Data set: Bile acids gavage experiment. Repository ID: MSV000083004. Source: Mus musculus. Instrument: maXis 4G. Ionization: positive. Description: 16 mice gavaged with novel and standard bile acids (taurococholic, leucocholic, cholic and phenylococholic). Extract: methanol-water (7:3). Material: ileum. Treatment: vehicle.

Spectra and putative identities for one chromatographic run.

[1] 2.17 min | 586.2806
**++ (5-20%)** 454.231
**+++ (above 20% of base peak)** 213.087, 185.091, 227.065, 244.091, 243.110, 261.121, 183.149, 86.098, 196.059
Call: C24H40N7O10+; most likely C24H39N7O10 as [M+H]+. No structure assigned. Likely class: Polypeptides. Estimated probability 0.96.
Chance of each structure for C24H39N7O10 [M+H]+: CC(C)CC(NC(=O)C1CCCN1C(=O)C(N)CC(=O)O)C(=O)NC(CCC(N)=O)C(=O)NC(CC(N)=O)C(=O)O (in silico), p=0.12; none of these, p=0.88
Fragment ions: 454.231 C20H32N5O7+; 213.087 C9H13N2O4+; 185.091 C6H11N5O2+•; 183.149 C10H19N2O+

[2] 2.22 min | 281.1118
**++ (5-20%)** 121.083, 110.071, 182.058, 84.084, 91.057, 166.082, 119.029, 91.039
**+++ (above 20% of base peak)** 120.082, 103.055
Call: C13H17N2O5+; most likely C13H16N2O5 as [M+H]+. No structure assigned. Estimated probability 0.95.
Chance of each structure for C13H16N2O5 [M+H]+: H-phe-asp-oh, NC(Cc1ccccc1)C(=O)NC(CC(=O)O)C(=O)O, p=0.37; Asp-Phe, NC(CC(=O)O)C(=O)NC(Cc1ccccc1)C(=O)O, p=0.12; none of these, p=0.51
Fragment ions: 182.058 C9H10O4+•; 120.082 C8H10N+; 103.055 C8H7+; 91.039 C3H7O3+

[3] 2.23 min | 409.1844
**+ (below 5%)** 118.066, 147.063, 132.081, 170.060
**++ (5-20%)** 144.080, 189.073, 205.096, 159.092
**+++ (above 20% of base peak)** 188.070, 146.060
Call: Ion formula C22H25N4O4+; adduct and structure open. Likely class: Indoles and derivatives. Estimated probability 0.99.
Chance of each structure for C11H12N2O2 [2M+H]+: Tryptophan, NC(Cc1c[nH]c2ccccc12)C(=O)O, p=0.30; none of these, p=0.70
Fragment ions: 205.096 C11H13N2O2+; 188.070 C11H10NO2+; 170.060 C11H8NO+; 159.092 C10H11N2+; 146.060 C9H8NO+; 144.080 C10H10N+; 132.081 C9H10N+; 118.066 C8H8N+

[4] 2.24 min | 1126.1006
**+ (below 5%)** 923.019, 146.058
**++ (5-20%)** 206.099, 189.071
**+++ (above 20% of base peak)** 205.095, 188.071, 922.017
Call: Unassigned.

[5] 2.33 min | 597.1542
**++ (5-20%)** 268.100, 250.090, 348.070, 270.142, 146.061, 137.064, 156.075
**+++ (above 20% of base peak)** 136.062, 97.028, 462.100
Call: C20H26N10O10P+; most likely C20H25N10O10P as [M+H]+. No structure assigned. Likely class: Purine nucleotides. Estimated probability 0.92.
Chance of each structure for C20H25N10O10P [M+H]+: Nc1ncnc2c1ncn2C1OC(COP(=O)(O)OC2C(CO)OC(n3cnc4c(N)ncnc43)C2O)C(O)C1O, p=0.46; Nc1ncnc2c1ncn2C1OC(COP(=O)(O)OC2C(O)C(CO)OC2n2cnc3c(N)ncnc32)C(O)C1O, p=0.18; Nc1ncnc2c1ncn2C1OC(COP(=O)(O)OCC2OC(n3cnc4c(N)ncnc43)C(O)C2O)C(O)C1O, p=0.03; Nc1ncnc2c1ncn2C1OC(CO)C(OP(=O)(O)OC2C(CO)OC(n3cnc4c(N)ncnc43)C2O)C1O, p=0.03; none of these, p=0.30
Fragment ions: 146.061 C9H8NO+; 136.062 C5H6N5+; 97.028 C5H5O2+

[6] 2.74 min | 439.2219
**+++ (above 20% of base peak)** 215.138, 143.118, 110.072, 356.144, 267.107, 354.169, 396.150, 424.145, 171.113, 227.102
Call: Unassigned.

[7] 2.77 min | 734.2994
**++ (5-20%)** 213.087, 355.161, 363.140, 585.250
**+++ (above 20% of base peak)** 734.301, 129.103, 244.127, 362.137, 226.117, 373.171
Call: C29H48N7O13S+; most likely C29H47N7O13S as [M+H]+. No structure assigned. Estimated probability 0.94.
Fragment ions: 734.301 precursor; 213.087 C9H13N2O4+; 129.103 C6H13N2O+

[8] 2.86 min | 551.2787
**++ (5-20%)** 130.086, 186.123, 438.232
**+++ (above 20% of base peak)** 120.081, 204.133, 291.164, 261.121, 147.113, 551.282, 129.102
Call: C25H39N6O8+; most likely C25H38N6O8 as [M+H]+. No structure assigned. Likely class: Polypeptides. Estimated probability 0.97.
Chance of each structure for C25H38N6O8 [M+H]+: CC(=O)NC(C)C(=O)NC(Cc1ccccc1)C(=O)NC(CO)C(=O)NCC(=O)NC(CCCCN)C(=O)O (in silico), p=0.23; none of these, p=0.77
Fragment ions: 551.282 precursor; 186.123 C8H16N3O2+; 147.113 C6H15N2O2+; 130.086 C6H12NO2+; 129.102 C6H13N2O+; 120.081 C8H10N+

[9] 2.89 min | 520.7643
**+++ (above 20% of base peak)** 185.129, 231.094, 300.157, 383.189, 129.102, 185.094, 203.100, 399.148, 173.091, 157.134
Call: No confident match or formula.

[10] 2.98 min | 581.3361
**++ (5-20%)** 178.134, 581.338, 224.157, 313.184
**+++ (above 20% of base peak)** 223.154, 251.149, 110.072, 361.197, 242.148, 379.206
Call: C26H45N8O7+; most likely C26H44N8O7 as [M+H]+. No structure assigned. Likely class: Polypeptides. Estimated probability 0.91.
Chance of each structure for C26H44N8O7 [M+H]+: CC(C)CC(NC(=O)C(N)Cc1cnc[nH]1)C(=O)NC(CCC(N)=O)C(=O)NC(CC(C)C)C(=O)NC(C)C(=O)O (in silico), p=0.08; CC(C)CC(N)C(=O)NC(Cc1cnc[nH]1)C(=O)NC(CCC(N)=O)C(=O)NC(CC(C)C)C(=O)NC(C)C(=O)O (in silico), p=0.04; none of these, p=0.88
Fragment ions: 581.338 precursor; 313.184 C9H25N6O6+; 242.148 C9H18N6O2+•; 178.134 C10H16N3+; 110.072 C5H8N3+

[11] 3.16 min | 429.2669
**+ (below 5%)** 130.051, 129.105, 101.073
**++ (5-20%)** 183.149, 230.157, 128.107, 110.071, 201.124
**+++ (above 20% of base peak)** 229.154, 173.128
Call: C20H37N4O6+; most likely C20H36N4O6 as [M+H]+. No structure assigned. Estimated probability 0.96.
Chance of each structure for C20H36N4O6 [M+H]+: CCC(C)C(NC(=O)C1CCCN1C(=O)C(NC(=O)C(N)C(C)O)C(C)C)C(=O)O (in silico), p=0.07; CC(C)CC(NC(=O)C1CCCN1C(=O)C(NC(=O)C(N)C(C)O)C(C)C)C(=O)O (in silico), p=0.06; none of these, p=0.87
Fragment ions: 229.154 C11H21N2O3+; 201.124 C9H17N2O3+; 183.149 C10H19N2O+; 173.128 C8H17N2O2+; 130.051 C5H8NO3+; 128.107 C7H14NO+; 110.071 C5H8N3+

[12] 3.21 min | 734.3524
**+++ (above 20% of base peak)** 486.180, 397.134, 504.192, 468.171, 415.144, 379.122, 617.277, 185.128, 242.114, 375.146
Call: Formula C40H44FN9O4 ([M+H]+), rings plus double bonds: 23. No structure assigned.

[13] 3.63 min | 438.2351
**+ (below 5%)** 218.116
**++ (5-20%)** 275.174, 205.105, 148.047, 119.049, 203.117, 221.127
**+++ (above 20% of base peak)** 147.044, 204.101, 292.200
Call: Level 2: Dicoumaroyl Spermidine | C25H31N3O4 | [M+H]+ | O=C(C=Cc1ccc(O)cc1)NCCCCNCCCNC(=O)C=Cc1ccc(O)cc1. Belongs to Benzenoids > Benzene and substituted derivatives.
Fragment ions: 292.200 C16H26N3O2+; 275.174 C16H23N2O2+; 204.101 C12H14NO2+ (*CCCNC(=O)C=Cc1ccc(O)cc1); 203.117 C12H15N2O+; 147.044 C9H7O2+ coumaroyl acylium; 119.049 C8H7O+ (*C=Cc1ccc(O)cc1)

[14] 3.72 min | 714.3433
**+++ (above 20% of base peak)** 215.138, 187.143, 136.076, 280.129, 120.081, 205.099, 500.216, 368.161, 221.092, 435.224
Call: C34H48N7O10+; most likely C34H47N7O10 as [M+H]+. No structure assigned. Estimated probability 0.94.
Fragment ions: 500.216 C24H30N5O7+; 221.092 C11H13N2O3+; 215.138 C10H19N2O3+; 136.076 C8H10NO+; 120.081 C8H10N+

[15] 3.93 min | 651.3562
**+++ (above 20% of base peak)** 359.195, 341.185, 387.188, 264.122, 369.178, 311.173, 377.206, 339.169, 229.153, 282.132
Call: C32H51N4O10+; most likely C32H50N4O10 as [M+H]+. No structure assigned. Likely class: Carboxylic acids and derivatives. Estimated probability 0.94.
Chance of each structure for C32H50N4O10 [M+H]+: CC(C)CC(NC(=O)C(Cc1ccccc1)NCC(=O)C(O)C(O)C(O)CO)C(=O)NC(CC(C)C)C(=O)N1CCCC1C(=O)O (in silico), p=0.18; none of these, p=0.82
Fragment ions: 387.188 C16H27N4O7+; 377.206 C20H29N2O5+; 359.195 C20H27N2O4+; 341.185 C20H25N2O3+; 339.169 C20H23N2O3+; 264.122 C14H18NO4+; 229.153 C11H21N2O3+

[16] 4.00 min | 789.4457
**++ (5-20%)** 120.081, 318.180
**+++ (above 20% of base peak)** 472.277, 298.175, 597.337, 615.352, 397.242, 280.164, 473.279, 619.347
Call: C38H61N8O10+; most likely C38H60N8O10 as [M+H]+. No structure assigned. Likely class: Polypeptides. Estimated probability 0.95.
Fragment ions: 472.277 C21H38N5O7+; 318.180 C17H24N3O3+; 120.081 C8H10N+

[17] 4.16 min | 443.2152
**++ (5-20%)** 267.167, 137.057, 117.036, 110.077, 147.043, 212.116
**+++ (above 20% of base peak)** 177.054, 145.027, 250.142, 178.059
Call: Ion formula C24H31N2O6+; adduct and structure open. Estimated probability 0.95.
Fragment ions: 177.054 C10H9O3+

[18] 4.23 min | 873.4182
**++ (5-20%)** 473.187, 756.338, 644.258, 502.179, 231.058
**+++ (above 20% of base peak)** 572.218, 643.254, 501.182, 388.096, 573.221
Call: Unassigned.

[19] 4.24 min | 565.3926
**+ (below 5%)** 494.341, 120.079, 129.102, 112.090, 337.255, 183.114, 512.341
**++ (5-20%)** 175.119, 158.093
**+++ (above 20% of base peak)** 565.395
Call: Ion formula C30H53N4O6+; adduct and structure open. Likely class: Steroids and steroid derivatives. Estimated probability 0.91.
Fragment ions: 565.395 precursor; 183.114 C9H15N2O2+; 175.119 C6H15N4O2+; 158.093 C6H12N3O2+; 129.102 C6H13N2O+

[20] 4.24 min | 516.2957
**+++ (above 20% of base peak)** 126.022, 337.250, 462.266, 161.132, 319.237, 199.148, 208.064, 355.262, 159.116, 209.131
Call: Ion formula C26H46NO7S+; adduct and structure open. Likely class: Steroids and steroid derivatives. Estimated probability 1.00.
Fragment ions: 462.266 C26H40NO4S+ loss of 3 H2O; 355.262 C24H35O2+; 208.064 C7H14NO4S+; 199.148 C15H19+; 161.132 C12H17+; 159.116 C12H15+; 126.022 C2H8NO3S+
